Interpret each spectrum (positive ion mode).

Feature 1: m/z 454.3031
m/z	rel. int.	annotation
70.0650	9999	C4H8N+
84.0807	757	C5H10N+
86.0963	2209	C5H12N+
98.0599	1615	C5H8NO+
126.0548	878	C6H8NO2+
129.1022	916	C6H13N2O+
130.0862	486	C6H12NO2+
147.1127	1113	C6H15N2O2+
183.1492	4343	C10H19N2O+
211.1441	3535	C11H19N2O2+
226.1552	1177	C11H20N3O2+
244.1656	5756	C11H22N3O3+
341.2181	7939	C16H29N4O4+
454.3018	2323	C22H40N5O5+ (precursor)
What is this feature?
Likely formula C22H39N5O5 ([M+H]+, ion C22H40N5O5+). Likely class: Polypeptides. RT 54 s.
Structure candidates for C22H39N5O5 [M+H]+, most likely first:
  20% CCC(C)C(N)C(=O)N1CCCC1C(=O)N1CCCC1C(=O)NC(CCCCN)C(=O)O (in silico)
  80% none of these

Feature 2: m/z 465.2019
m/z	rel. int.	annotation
70.0652	2983	C4H8N+
74.0601	2802	C3H8NO+
84.0808	1214	C5H10N+
116.0707	1861	C5H10NO2+
120.0479	1136	C4H10NOS+
130.0865	1704	C6H12NO2+
157.0974	1612	C7H13N2O2+
171.0767	2983	C7H11N2O3+
175.1081	1606	C7H15N2O3+
181.0975	9208	C9H13N2O2+
185.0925	2505	C8H13N2O3+
199.1081	7875	C9H15N2O3+
203.1031	1516	C8H15N2O4+
244.1660	1616	C11H22N3O3+
245.0960	6132
245.1692	2328	C12H25N2OS+
249.0908	1244
263.1065	9999	C10H19N2O4S+
268.1300	1952	C12H18N3O4+
332.1282	1608	C13H22N3O5S+
350.1382	2127	C13H24N3O6S+
401.2027	1223	C17H29N4O7+ (CH4OS lost)
Annotation?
Likely formula C18H32N4O8S ([M+H]+, ion C18H33N4O8S+). Likely class: Polypeptides. RT 56 s.
Structure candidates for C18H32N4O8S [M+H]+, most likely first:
  10% CC(O)C(N)C(=O)NC(C(=O)NC(CCS(C)=O)C(=O)N1CCCC1C(=O)O)C(C)O (in silico)
  90% none of these

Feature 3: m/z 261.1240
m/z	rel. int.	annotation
58.0651	726	C3H8N+
68.0493	2492	C4H6N+
70.0650	5322	C4H8N+
72.0807	1000	C4H10N+
84.0443	570	C4H6NO+
84.0807	5952	C5H10N+
86.0599	3413	C4H8NO+
91.0540	478	C7H7+
98.0600	1057	C5H8NO+
107.0492	1520	C7H7O+
110.0712	1719
112.1121	7104
114.0550	1474	C5H8NO2+
116.0706	1882	C5H10NO2+
120.0808	9999	C8H10N+
129.1024	754	C6H13N2O+
129.1387	2785
136.0758	2368	C8H10NO+
170.0692	460
187.1445	1161
261.1251	607	C14H17N2O3+ (precursor)
Best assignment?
Ion formula C14H17N2O3+; adduct and structure open. RT 37 s.

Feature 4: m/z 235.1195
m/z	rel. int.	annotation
70.0652	3830	C4H8N+
82.0526	1153
83.0604	409	C4H7N2+
110.0714	9999	C5H8N3+
162.1028	1170	C9H12N3+ (C2H3NO2 lost)
166.0614	413	C7H8N3O2+ (C4H7N lost)
207.1244	417	C10H15N4O+ (CO lost)
235.1194	3623	C11H15N4O2+ (precursor)
Best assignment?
[M+H]+ of Cyclo(his-pro) (C11H14N4O2); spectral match. C(c1cnc[nH]1)C1NC(=O)C2CCCN2C1=O. RT 54 s.

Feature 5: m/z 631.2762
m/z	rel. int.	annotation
129.1022	747	C6H13N2O+
166.0534	2568	C5H12NO3S+
199.1079	2055	C9H15N2O3+
222.1238	427	C11H16N3O2+
240.1348	662	C11H18N3O3+
263.1064	9999
351.1666	535
369.1781	433	C16H25N4O6+
374.1391	416
631.2756	1230	C26H43N6O10S+ (precursor)
Annotation?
Likely formula C26H42N6O10S ([M+H]+, ion C26H43N6O10S+). RT 55 s.
Structure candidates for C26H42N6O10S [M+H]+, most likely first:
  21% CS(=O)CCC(NC(=O)C1CCCN1C(=O)C(CCC(=O)O)NC(=O)C(CCCCN)NC(=O)C1CCC(=O)N1)C(=O)O (in silico)
  79% none of these

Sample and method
Species: Escherichia coli
Acquired on: Orbitrap ID-X
Sample metadata: extract: XAD resin; medium: LB; method: Orbitrap ID-X LC-MS/MS
Data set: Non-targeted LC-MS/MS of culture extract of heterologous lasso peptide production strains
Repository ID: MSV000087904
